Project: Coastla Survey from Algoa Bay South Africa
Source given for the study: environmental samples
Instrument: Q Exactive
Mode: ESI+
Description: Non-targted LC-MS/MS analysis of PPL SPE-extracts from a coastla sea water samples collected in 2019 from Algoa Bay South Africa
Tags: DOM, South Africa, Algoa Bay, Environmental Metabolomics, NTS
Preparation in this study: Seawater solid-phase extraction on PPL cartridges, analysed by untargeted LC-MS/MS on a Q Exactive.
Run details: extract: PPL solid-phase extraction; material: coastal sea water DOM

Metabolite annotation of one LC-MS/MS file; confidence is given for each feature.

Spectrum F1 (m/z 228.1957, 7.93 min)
strong (>30%): 81.070 [C6H9+] 83.086 [C6H11+] 95.086 [C7H11+] 109.101 [C8H13+] 175.148 [C13H19+ (loss of 2 H2O + NH3)]
medium (5-30%): 93.070 [C7H9+] 97.102 [C7H13+] 111.081 [C7H11O+] 119.086 [C9H11+] 133.101 [C10H13+ (loss of C3H13NO2)] 147.117 [C11H15+ (loss of C2H11NO2)] 151.148 [C11H19+ (loss of C2H7NO2)] 193.159 [C13H21O+ (loss of H2O + NH3)] 228.196 [C13H26NO2+ precursor]
Call: Ion formula C13H26NO2+; adduct and structure open. Confidence 1.00.

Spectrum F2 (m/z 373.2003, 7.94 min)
strong (>30%): 373.200 [C22H29O5+ precursor]
medium (5-30%): 93.070 [C7H9+] 95.086 [C7H11+] 107.086 [C8H11+] 119.086 [C9H11+] 133.101 [C10H13+] 145.101 [C11H13+] 159.116 [C12H15+] 309.185 [C21H25O2+ (loss of CH2O2 + H2O)] 327.158 327.196 [C21H27O3+ (loss of CH2O2)] 337.180 [C22H25O3+ (loss of 2 H2O)] 355.152 355.190 [C22H27O4+ (loss of H2O)]
Call: Ion formula C22H29O5+; adduct and structure open. Confidence 1.00.

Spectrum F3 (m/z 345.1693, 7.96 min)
strong (>30%): 213.091 [C14H13O2+] 239.143 [C17H19O+] 269.153 [C18H21O2+ (loss of C2H4O3)] 327.159 [C20H23O4+ (loss of H2O)] 345.169 [C20H25O5+ precursor]
medium (5-30%): 135.080 [C9H11O+] 173.096 [C12H13O+] 185.096 [C13H13O+] 187.111 [C13H15O+] 201.091 [C13H13O2+] 225.127 [C16H17O+] 267.138 [C18H19O2+ (loss of C2H6O3)] 295.133 [C19H19O3+ (loss of CH6O2)] 299.164 [C19H23O3+ (loss of CH2O2)]
Call: Ion formula C20H25O5+; adduct and structure open. Confidence 1.00.

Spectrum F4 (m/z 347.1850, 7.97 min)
strong (>30%): 283.169 [C19H23O2+ (loss of CH2O2 + H2O)] 301.180 [C19H25O3+ (loss of CH2O2)] 329.175 [C20H25O4+ (loss of H2O)] 347.185 [C20H27O5+ precursor]
medium (5-30%): 95.086 [C7H11+] 119.086 [C9H11+] 145.101 [C11H13+] 157.101 [C12H13+] 159.117 [C12H15+] 187.112 [C13H15O+] 239.179 [C18H23+] 241.158 311.164 329.137
Call: Ion formula C20H27O5+; adduct and structure open. Confidence 1.00.

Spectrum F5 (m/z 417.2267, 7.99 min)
strong (>30%): 145.101 [C11H13+] 417.226 [C24H33O6+ precursor]
medium (5-30%): 91.055 [C7H7+] 93.070 [C7H9+] 107.086 [C8H11+] 133.101 [C10H13+] 147.116 [C11H15+] 159.117 [C12H15+] 173.095 [C12H13O+] 175.112 [C12H15O+] 191.107 [C12H15O2+] 353.210 381.205 399.217 [C24H31O5+ (loss of H2O)]
Call: Ion formula C24H33O6+; adduct and structure open. Confidence 1.00.

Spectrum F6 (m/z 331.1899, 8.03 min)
strong (>30%): 285.185 [C19H25O2+ (loss of CH2O2)] 313.180 [C20H25O3+ (loss of H2O)] 331.190 [C20H27O4+ precursor]
medium (5-30%): 119.086 [C9H11+] 145.101 [C11H13+] 157.101 [C12H13+] 171.117 [C13H15+] 211.112 [C15H15O+] 243.138 [C16H19O2+ (loss of C4H8O2)] 267.174 [C19H23O+ (loss of CH2O2 + H2O)] 271.137 271.169 [C18H23O2+ (loss of C2H4O2)] 285.148 [C18H21O3+ (loss of C2H6O)] 313.143
Call: Ion formula C20H27O4+; adduct and structure open. Confidence 1.00.

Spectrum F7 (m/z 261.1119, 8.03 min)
strong (>30%): 119.086 [C9H11+] 145.101 [C11H13+] 156.093 [C12H12+•] 159.117 [C12H15+] 171.117 [C13H15+ (loss of C2H2O4)] 173.096 [C12H13O+ (loss of C3H4O3)] 174.104 [C12H14O+•] 187.112 [C13H15O+ (loss of C2H2O3)] 189.127 [C13H17O+ (loss of C2O3)] 215.107 [C14H15O2+ (loss of CH2O2)] 215.142 243.101 [C15H15O3+ (loss of H2O)] 261.113 [C15H17O4+ precursor]
medium (5-30%): 201.091 [C13H13O2+ (loss of C2H4O2)]
Call: Ion formula C15H17O4+; adduct and structure open. Confidence 1.00.

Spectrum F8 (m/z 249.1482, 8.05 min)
strong (>30%): 175.075 [C11H11O2+ (loss of C4H10O)] 203.143 [C14H19O+ (loss of CH2O2)] 231.138 [C15H19O2+ (loss of H2O)] 249.148 [C15H21O3+ precursor]
medium (5-30%): 105.070 [C8H9+] 107.086 [C8H11+] 119.086 [C9H11+] 133.101 [C10H13+] 161.096 [C11H13O+ (loss of C4H8O2)] 161.132 [C12H17+ (loss of C3H4O3)] 175.111 175.148 [C13H19+ (loss of C2H2O3)] 185.132 [C14H17+ (loss of CH2O2 + H2O)] 189.127 [C13H17O+ (loss of C2H4O2)]
Call: C15H21O3+; most likely C15H20O3 as [M+H]+. No structure assigned. Confidence 0.99.

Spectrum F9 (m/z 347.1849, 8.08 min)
strong (>30%): 109.101 [C8H13+] 283.169 [C19H23O2+ (loss of CH2O2 + H2O)] 301.180 [C19H25O3+ (loss of CH2O2)] 329.175 [C20H25O4+ (loss of H2O)] 347.184 [C20H27O5+ precursor]
medium (5-30%): 95.086 [C7H11+] 107.086 [C8H11+] 119.086 [C9H11+] 121.101 [C9H13+] 241.158 269.154 [C18H21O2+ (loss of C2H6O3)] 287.164 [C18H23O3+ (loss of C2H4O2)] 311.164 [C20H23O3+ (loss of 2 H2O)] 329.210
Call: Ion formula C20H27O5+; adduct and structure open. Confidence 1.00.

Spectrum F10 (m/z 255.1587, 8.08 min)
strong (>30%): 195.138 [C12H19O2+ (loss of C2H4O2)]
medium (5-30%): 95.086 [C7H11+] 109.101 [C8H13+] 125.096 [C8H13O+] 137.096 [C9H13O+] 139.075 [C8H11O2+] 149.132 [C11H17+] 151.148 [C11H19+] 167.143 [C11H19O+ (loss of C3H4O3)] 255.158 [C14H23O4+ precursor]
weak (<5%): 111.081 135.080 [C9H11O+] 191.143 [C13H19O+ (loss of CH2O2 + H2O)] 193.159
Call: C14H23O4+; most likely C14H22O4 as [M+H]+. No structure assigned. Confidence 0.91.

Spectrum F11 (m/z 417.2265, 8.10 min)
strong (>30%): 91.055 [C7H7+] 145.101 [C11H13+] 417.228 [C24H33O6+ precursor]
medium (5-30%): 93.070 [C7H9+] 105.070 [C8H9+] 107.086 [C8H11+] 119.086 [C9H11+] 135.044 [C8H7O2+] 147.116 [C11H15+] 173.096 [C12H13O+] 191.106 [C12H15O2+] 353.212 [C23H29O3+ (loss of CH2O2 + H2O)] 381.205 399.218 [C24H31O5+ (loss of H2O)]
Call: Ion formula C24H33O6+; adduct and structure open. Confidence 1.00.

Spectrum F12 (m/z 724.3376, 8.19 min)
strong (>30%): 155.070 [C8H11O3+] 173.081 [C8H13O4+] 217.107 [C10H17O5+] 345.154 [C16H25O8+]
medium (5-30%): 83.050 [C5H7O+] 111.044 [C6H7O2+] 389.180 [C18H29O9+] 517.228 [C24H37O12+]
weak (<5%): 101.060 127.075 129.055 [C6H9O3+] 199.096 561.254 689.302
Call: C32H54NO17+; most likely C32H50O17 as [M+NH4]+. No structure assigned. Likely class: Carboxylic acids and derivatives. Confidence 0.77.

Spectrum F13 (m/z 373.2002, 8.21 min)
strong (>30%): 355.190 [C22H27O4+ (loss of H2O)] 373.200 [C22H29O5+ precursor]
medium (5-30%): 95.086 [C7H11+] 107.086 [C8H11+] 119.086 [C9H11+] 121.101 [C9H13+] 133.101 [C10H13+] 159.117 [C12H15+] 161.096 [C11H13O+] 309.185 [C21H25O2+ (loss of CH2O2 + H2O)] 327.158 327.195 [C21H27O3+ (loss of CH2O2)] 337.180 [C22H25O3+ (loss of 2 H2O)] 355.152
Call: Ion formula C22H29O5+; adduct and structure open. Confidence 1.00.
Chance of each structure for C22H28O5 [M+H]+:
- meprednisone, CC1CC2C3CCC4=CC(=O)C=CC4(C)C3C(=O)CC2(C)C1(O)C(=O)CO (0.12)
- not listed (0.88)

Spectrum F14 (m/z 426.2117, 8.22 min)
strong (>30%): 123.081 [C8H11O+] 163.112 [C11H15O+] 391.174 409.185 [C21H29O8+ (loss of NH3)]
medium (5-30%): 95.086 [C7H11+] 109.065 [C7H9O+] 121.101 [C9H13+] 167.070 [C9H11O3+] 189.127 [C13H17O+] 233.117 [C14H17O3+] 257.117 273.184 [C18H25O2+] 275.127 329.174
Call: C21H32NO8+; most likely C21H28O8 as [M+NH4]+. No structure assigned. Confidence 0.99.

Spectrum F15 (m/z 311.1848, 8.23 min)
strong (>30%): 209.117 [C12H17O3+] 237.112 [C13H17O4+ (loss of C4H10O)]
medium (5-30%): 163.112 [C11H15O+] 191.107 [C12H15O2+] 198.185 255.122 [C13H19O5+ (loss of C4H8)] 265.180 [C16H25O3+ (loss of CH2O2)] 293.175 [C17H25O4+ (loss of H2O)] 311.188 [C17H27O5+ precursor]
weak (<5%): 81.070 107.049 121.101 127.076 [C7H11O2+] 181.122 [C11H17O2+]
Call: Ion formula C17H27O5+; adduct and structure open. Confidence 0.94.

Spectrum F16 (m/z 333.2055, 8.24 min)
strong (>30%): 269.190 [C19H25O+ (loss of CH2O2 + H2O)] 287.165 [C18H23O3+ (loss of C2H6O)] 287.201 [C19H27O2+ (loss of CH2O2)] 315.196 [C20H27O3+ (loss of H2O)] 333.206 [C20H29O4+ precursor]
medium (5-30%): 109.102 [C8H13+] 119.086 [C9H11+] 133.101 [C10H13+] 159.117 [C12H15+] 171.117 [C13H15+] 185.132 [C14H17+] 227.143 [C16H19O+] 297.185 [C20H25O2+ (loss of 2 H2O)] 315.159
Call: C20H29O4+; most likely C20H28O4 as [M+H]+. No structure assigned. Confidence 0.87.

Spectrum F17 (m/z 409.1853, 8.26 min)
strong (>30%): 123.081 [C8H11O+] 163.112 [C11H15O+]
medium (5-30%): 95.086 [C7H11+] 105.070 [C8H9+] 107.086 [C8H11+] 109.102 [C8H13+] 121.101 [C9H13+] 145.101 [C11H13+] 151.111 [C10H15O+] 167.070 [C9H11O3+] 189.127 [C13H17O+] 215.106 [C14H15O2+] 273.184 391.175 [C21H27O7+ (loss of H2O)]
Call: C21H29O8+; most likely C21H28O8 as [M+H]+. No structure assigned. Confidence 0.91.

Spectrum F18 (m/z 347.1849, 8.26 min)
strong (>30%): 283.169 [C19H23O2+ (loss of CH2O2 + H2O)] 301.180 [C19H25O3+ (loss of CH2O2)] 329.174 [C20H25O4+ (loss of H2O)] 347.184 [C20H27O5+ precursor]
medium (5-30%): 95.086 [C7H11+] 107.086 [C8H11+] 119.086 [C9H11+] 121.101 [C9H13+] 171.117 [C13H15+] 255.175 [C18H23O+ (loss of C2H4O4)] 269.154 [C18H21O2+ (loss of C2H6O3)] 287.165 [C18H23O3+ (loss of C2H4O2)] 311.164 [C20H23O3+ (loss of 2 H2O)] 329.211
Call: Ion formula C20H27O5+; adduct and structure open. Confidence 1.00.

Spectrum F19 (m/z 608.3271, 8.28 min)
strong (>30%): 155.070 [C8H11O3+] 173.081 [C8H13O4+] 373.185 [C18H29O8+]
medium (5-30%): 101.060 [C5H9O2+] 111.044 [C6H7O2+] 129.055 [C6H9O3+] 147.065 [C6H11O4+] 183.101 [C10H15O3+] 201.112 [C10H17O4+] 245.138 [C12H21O5+] 573.290 [C28H45O12+ (loss of H2O + NH3)]
weak (<5%): 83.050 [C5H7O+] 227.127 [C12H19O4+] 501.232
Call: C28H50NO13+; most likely C28H46O13 as [M+NH4]+. No structure assigned. Confidence 0.98.
Chance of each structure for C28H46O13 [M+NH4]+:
- O=C(O)CCCCC(=O)OCCCCOC(=O)CCCCC(=O)OCCCCOC(=O)CCCCC(=O)OCCO (in silico) (0.19)
- not listed (0.81)

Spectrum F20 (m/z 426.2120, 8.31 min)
strong (>30%): 123.081 [C8H11O+] 163.112 [C11H15O+] 391.174 409.185
medium (5-30%): 81.070 [C6H9+] 95.086 [C7H11+] 107.086 [C8H11+] 109.101 [C8H13+] 119.086 [C9H11+] 133.101 [C10H13+] 145.101 [C11H13+] 233.117 [C14H17O3+] 273.185 [C18H25O2+] 385.163
Call: C21H32NO8+; most likely C21H28O8 as [M+NH4]+. No structure assigned. Confidence 0.95.

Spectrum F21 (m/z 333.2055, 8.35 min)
strong (>30%): 217.123 [C14H17O2+] 245.117 [C15H17O3+ (loss of C5H12O)] 269.190 [C19H25O+ (loss of CH2O2 + H2O)] 287.201 [C19H27O2+ (loss of CH2O2)] 315.196 [C20H27O3+ (loss of H2O)] 333.205 [C20H29O4+ precursor]
medium (5-30%): 119.086 [C9H11+] 135.081 [C9H11O+] 171.117 [C13H15+] 175.112 [C12H15O+] 189.127 [C13H17O+] 199.112 [C14H15O+] 297.185 [C20H25O2+ (loss of 2 H2O)] 315.158
Call: C20H29O4+; most likely C20H28O4 as [M+H]+. No structure assigned. Confidence 0.84.

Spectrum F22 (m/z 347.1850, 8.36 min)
strong (>30%): 283.169 [C19H23O2+ (loss of CH2O2 + H2O)] 301.180 [C19H25O3+ (loss of CH2O2)] 329.175 [C20H25O4+ (loss of H2O)] 347.185 [C20H27O5+ precursor]
medium (5-30%): 95.086 [C7H11+] 107.086 [C8H11+] 145.101 [C11H13+] 171.117 [C13H15+] 173.096 [C12H13O+] 227.179 [C17H23+] 255.175 [C18H23O+ (loss of C2H4O4)] 269.154 [C18H21O2+ (loss of C2H6O3)] 273.185 [C18H25O2+ (loss of C2H2O3)] 329.211
Call: Ion formula C20H27O5+; adduct and structure open. Confidence 1.00.

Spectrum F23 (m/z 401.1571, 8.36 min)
strong (>30%): 135.080 [C9H11O+] 401.155 [C20H26NaO7+ precursor]
medium (5-30%): 233.042 [C10H10NaO5+] 290.138 301.104 [C15H18NaO5+]
weak (<5%): 107.050 [C7H7O+] 116.071 121.101 [C9H13+] 145.101 [C11H13+] 165.016 [C6H6NaO4+] 173.096 [C12H13O+] 257.114 383.181 383.225
Call: C20H26NaO7+; most likely C20H26O7 as [M+Na]+. No structure assigned. Confidence 0.95.

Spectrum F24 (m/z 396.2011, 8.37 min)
strong (>30%): 83.050 [C5H7O+] 279.123 [C15H19O5+]
medium (5-30%): 159.117 [C12H15+] 189.127 [C13H17O+] 215.107 [C14H15O2+] 233.117 243.101 261.112
weak (<5%): 107.086 135.080 171.117 [C13H15+] 187.112 [C13H15O+] 245.226 [C18H29+] 289.122
Call: C20H30NO7+; most likely C20H26O7 as [M+NH4]+. No structure assigned. Confidence 0.97.

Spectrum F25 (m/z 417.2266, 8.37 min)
strong (>30%): 107.086 [C8H11+] 109.101 [C8H13+] 119.086 [C9H11+] 133.101 [C10H13+] 145.101 [C11H13+] 191.107 [C12H15O2+] 353.211 [C23H29O3+ (loss of CH2O2 + H2O)] 399.211 417.229 [C24H33O6+ precursor]
medium (5-30%): 95.086 [C7H11+] 105.070 [C8H9+] 135.080 [C9H11O+] 159.116 [C12H15+] 371.223 [C23H31O4+ (loss of CH2O2)]
Call: Ion formula C24H33O6+; adduct and structure open. Confidence 1.00.

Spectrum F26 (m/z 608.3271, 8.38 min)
strong (>30%): 173.081 [C8H13O4+] 373.186 [C18H29O8+]
medium (5-30%): 101.060 [C5H9O2+] 111.044 [C6H7O2+] 129.055 [C6H9O3+] 147.065 [C6H11O4+] 155.070 [C8H11O3+] 183.102 [C10H15O3+] 201.112 [C10H17O4+] 245.139 [C12H21O5+] 573.291 [C28H45O12+ (loss of H2O + NH3)]
weak (<5%): 83.050 [C5H7O+] 227.126 501.235
Call: C28H50NO13+; most likely C28H46O13 as [M+NH4]+. No structure assigned. Likely class: Carboxylic acids and derivatives. Confidence 0.98.
Chance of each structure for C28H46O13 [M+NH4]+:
- O=C(O)CCCCC(=O)OCCCCOC(=O)CCCCC(=O)OCCCCOC(=O)CCCCC(=O)OCCO (in silico) (0.19)
- not listed (0.81)

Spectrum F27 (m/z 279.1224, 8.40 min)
strong (>30%): 159.117 [C12H15+] 171.117 [C13H15+] 187.112 [C13H15O+ (loss of C2H4O4)] 189.127 [C13H17O+ (loss of C2H2O4)] 215.107 [C14H15O2+ (loss of CH2O2 + H2O)] 233.117 [C14H17O3+ (loss of CH2O2)] 243.102 [C15H15O3+ (loss of 2 H2O)] 261.113 [C15H17O4+ (loss of H2O)] 279.124 [C15H19O5+ precursor]
medium (5-30%): 156.093 [C12H12+•] 161.096 [C11H13O+] 173.096 [C12H13O+] 174.104 [C12H14O+•] 199.111 [C14H15O+ (loss of CH4O4)]
Call: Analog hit: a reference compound | CC1C(=O)OC2C1CCC1(C)C(=O)C(=O)C(O)C(C)C21 | [M+H]+ | delta -2.0157 | -H2. Likely C15H18O5, observed as [M+H]+. The scaffold is a hypothesis. Possibly an in-source product of F24.

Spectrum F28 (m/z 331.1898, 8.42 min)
strong (>30%): 285.185 [C19H25O2+ (loss of CH2O2)] 313.180 [C20H25O3+ (loss of H2O)] 331.190 [C20H27O4+ precursor]
medium (5-30%): 119.086 [C9H11+] 133.101 [C10H13+] 145.101 [C11H13+] 229.122 239.180 [C18H23+ (loss of C2H4O4)] 243.138 [C16H19O2+ (loss of C4H8O2)] 267.175 [C19H23O+ (loss of CH2O2 + H2O)] 271.169 [C18H23O2+ (loss of C2H4O2)] 285.149 [C18H21O3+ (loss of C2H6O)] 295.169 [C20H23O2+ (loss of 2 H2O)] 313.144
Call: Ion formula C20H27O4+; adduct and structure open. Confidence 1.00.

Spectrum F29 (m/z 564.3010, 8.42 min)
strong (>30%): 111.044 [C6H7O2+] 129.055 [C6H9O3+] 201.112 [C10H17O4+]
medium (5-30%): 101.060 [C5H9O2+] 147.065 [C6H11O4+] 183.101 [C10H15O3+] 329.159 [C16H25O7+] 401.217 [C20H33O8+]
weak (<5%): 83.050 [C5H7O+] 255.159 311.148 347.170 383.206 529.264
Call: C26H46NO12+; most likely C26H42O12 as [M+NH4]+. No structure assigned. Confidence 0.98.
Chance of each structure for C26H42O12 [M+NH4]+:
- O=C(O)CCCCC(=O)OCCCCOC(=O)CCCCC(=O)OCCCCOC(=O)CCCCC(=O)O (in silico) (0.18)
- not listed (0.82)

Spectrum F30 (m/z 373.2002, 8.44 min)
strong (>30%): 173.081 [C8H13O4+] 373.200 [C22H29O5+ precursor]
medium (5-30%): 105.070 [C8H9+] 107.086 [C8H11+] 111.044 [C6H7O2+] 119.086 [C9H11+] 137.060 [C8H9O2+] 147.117 [C11H15+] 151.075 [C9H11O2+] 155.070 [C8H11O3+] 175.112 [C12H15O+] 193.122 [C12H17O2+] 355.190 [C22H27O4+ (loss of H2O)] 355.261
Call: Ion formula C22H29O5+; adduct and structure open. Confidence 0.99.

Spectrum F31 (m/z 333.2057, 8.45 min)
strong (>30%): 269.190 [C19H25O+ (loss of CH2O2 + H2O)] 287.201 [C19H27O2+ (loss of CH2O2)] 315.196 [C20H27O3+ (loss of H2O)] 333.206 [C20H29O4+ precursor]
medium (5-30%): 95.049 [C6H7O+] 105.070 [C8H9+] 107.086 [C8H11+] 133.101 [C10H13+] 145.101 [C11H13+] 159.117 [C12H15+] 173.133 [C13H17+] 185.133 [C14H17+] 297.185 [C20H25O2+ (loss of 2 H2O)] 315.159
Call: C20H29O4+; most likely C20H28O4 as [M+H]+. No structure assigned. Confidence 0.86.

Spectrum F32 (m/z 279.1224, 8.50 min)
strong (>30%): 159.117 [C12H15+] 171.117 [C13H15+] 187.112 [C13H15O+ (loss of C2H4O4)] 189.127 [C13H17O+ (loss of C2H2O4)] 215.107 [C14H15O2+ (loss of CH2O2 + H2O)] 233.117 [C14H17O3+ (loss of CH2O2)] 261.112 [C15H17O4+ (loss of H2O)] 279.122 [C15H19O5+ precursor]
medium (5-30%): 143.086 [C11H11+] 156.093 [C12H12+•] 173.096 [C12H13O+] 174.104 [C12H14O+•] 199.111 [C14H15O+ (loss of CH4O4)] 243.101 [C15H15O3+ (loss of 2 H2O)]
Call: Level 3: related to the [M+H]+ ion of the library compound, CC1C(=O)OC2C1CCC1(C)C(=O)C(=O)C(O)C(C)C21, with -H2 (-2.0157 Da). So [M+H]+ of C15H18O5. Most simply two fewer hydrogens (one more ring or double bond), position undetermined. Treat the relationship as a lead only.

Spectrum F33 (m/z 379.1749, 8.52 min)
strong (>30%): 83.050 [C5H7O+]
medium (5-30%): 159.117 [C12H15+] 189.127 [C13H17O+] 215.107 [C14H15O2+] 261.112 [C15H17O4+] 279.123 [C15H19O5+]
weak (<5%): 119.086 143.085 171.117 [C13H15+] 173.096 187.112 199.111 233.117 [C14H17O3+] 243.101
Call: C20H27O7+; most likely C20H26O7 as [M+H]+. No structure assigned. Confidence 0.92.
